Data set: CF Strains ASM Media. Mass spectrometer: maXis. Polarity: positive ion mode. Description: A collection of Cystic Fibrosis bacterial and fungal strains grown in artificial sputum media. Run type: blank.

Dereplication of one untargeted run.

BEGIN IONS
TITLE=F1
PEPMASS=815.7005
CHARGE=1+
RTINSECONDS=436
184.0730 100 C5H15NO4P+
185.0758 18
150.1009 17
159.0916 14 C10H11N2+
541.0314 14
815.7109 14
124.9242 14
339.2964 14
592.9812 14
168.8600 13
166.9154 12
591.3171 12
204.0843 12
767.5057 11
END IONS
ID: Level 3: SM 42:1;O2 | C47H95N2O6P | [M+H]+. Only the total of carbons and double bonds is known.

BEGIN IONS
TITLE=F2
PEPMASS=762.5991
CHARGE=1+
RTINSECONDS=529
184.0738 100 C5H15NO4P+
661.6088 16
190.1490 16
762.5970 14 C42H85NO8P+ precursor
602.5999 13
185.0813 13 C9H13O4+
125.0010 12 C2H6O4P+
102.0894 11
106.0620 11
139.1142 11
430.9688 11
621.4738 11
759.5198 11
463.2231 11
END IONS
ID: phosphatidylcholine; PC 34:0; C42H84NO8P; [M+H]+.

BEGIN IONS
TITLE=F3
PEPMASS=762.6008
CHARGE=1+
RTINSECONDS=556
184.0737 100 C5H15NO4P+
623.4985 43 C34H72O7P+
185.0755 14
662.6116 12 C42H80NO4+
762.5947 12 C42H85NO8P+ precursor
624.5052 11
160.1315 10
619.5427 10 C36H76O5P+
457.2997 10
355.2729 9
316.9144 9
353.3384 9
265.2587 8
392.1763 8
END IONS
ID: Level 3: PC 34:0 | C42H84NO8P | [M+H]+. Sum composition; the individual chains are not resolved.

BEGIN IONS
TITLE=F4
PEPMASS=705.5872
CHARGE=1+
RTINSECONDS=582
184.0749 100
185.0778 17
703.4778 14
605.5519 14
124.9999 13 C2H6O4P+
563.5018 10
254.2796 10
117.0948 9
87.0441 9 C4H7O2+
97.1026 9 C7H13+
454.9561 9
496.2648 9
175.1296 9
457.3080 9
END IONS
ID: sphingomyelin; SM 34:0;O2; C39H81N2O6P; [M+H]+.

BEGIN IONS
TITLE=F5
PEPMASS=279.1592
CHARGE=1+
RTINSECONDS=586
149.0239 100 C8H5O3+
121.0305 22
101.0356 13
205.0965 11
121.0642 11 C8H9O+
204.0928 11
219.0593 10
201.0429 9
150.0229 7
219.1094 5
205.7974 5
257.1339 4
118.0258 4
END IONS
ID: Likely formula C16H22O4 ([M+H]+, ion C16H23O4+). Class: Benzene and substituted derivatives. (p = 0.92).
Candidates for C16H22O4 [M+H]+, with the chance of each: Dibutyl phthalate, CCCCOC(=O)c1ccccc1C(=O)OCCCC (17%); something else (83%)

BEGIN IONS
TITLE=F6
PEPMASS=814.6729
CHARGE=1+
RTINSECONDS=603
184.0740 100 C5H15NO4P+
264.2702 41 C18H34N+
616.6000 28 C41H78NO2+
117.0918 22 C6H13O2+
634.6091 22
618.6169 19 C41H80NO2+
635.6040 18
341.1923 17
606.6373 17
617.5979 16
282.2708 15
287.7037 15
99.1207 14
118.0963 14
END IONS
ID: Formula only (level 4): ion C47H93NO7P+; adduct uncertain.

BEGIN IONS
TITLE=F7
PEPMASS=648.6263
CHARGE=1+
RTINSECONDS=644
264.2686 100 C18H34N+
282.2781 36 C18H36NO+
633.6217 21
252.2649 17
587.5432 15
265.2731 15
282.0909 14
115.0839 11
82.0681 10
231.1678 10
261.0734 10
475.2635 10
581.4220 10
611.4362 10
END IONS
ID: Cer 18:1;O2/24:1, C42H81NO3, [M+H]+; ceramide by its class-specific fragments.

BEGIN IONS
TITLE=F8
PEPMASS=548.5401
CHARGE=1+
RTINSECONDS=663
313.1784 100
264.2663 38
282.2858 19
546.5841 14
546.4969 13
95.0878 12
119.0887 11
248.0766 11
298.3447 11 C20H44N+
509.3875 11
155.0707 10
173.1414 10
288.1220 10
201.1559 9
END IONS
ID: Head-group and chain ions give ceramide: Cer 18:1;O2/18:0, C36H71NO3, [M+H-H2O]+.

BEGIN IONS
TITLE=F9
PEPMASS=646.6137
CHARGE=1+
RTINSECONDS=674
264.2679 100 C18H34N+
282.2780 30 C18H36NO+
265.2723 21
263.2516 16
211.0592 14
535.2880 12
475.2972 12
213.0717 12
474.3075 11
384.1048 11
283.2791 10
587.4953 10
587.5462 10
629.6018 10
END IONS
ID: Level 3: Cer 18:1;O2/24:2 | C42H79NO3 | [M+H]+.

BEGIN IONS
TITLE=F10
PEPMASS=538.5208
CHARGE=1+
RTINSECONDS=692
264.2700 100 C18H34N+
282.2794 74 C18H36NO+
265.2701 67
299.3104 16
281.2947 14
247.2948 12
208.8893 12
360.0516 12
254.2547 11
485.3574 11
256.2662 11
284.2686 11
294.1120 10
177.0767 10
END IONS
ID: Cer 18:1;O2/16:0, C34H67NO3, [M+H]+; ceramide by its class-specific fragments.

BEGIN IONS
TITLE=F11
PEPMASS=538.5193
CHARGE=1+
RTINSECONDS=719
264.2677 100 C18H34N+
282.2774 56 C18H36NO+
265.2709 25
283.2838 10
336.7971 9
111.1014 8
264.3036 7
134.1101 7
106.9668 7
175.0405 7
252.2585 7
85.1030 6
253.2540 6 C17H33O+
82.0692 6
END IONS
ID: Cer 18:1;O2/16:0, C34H67NO3, [M+H]+; ceramide by its class-specific fragments.
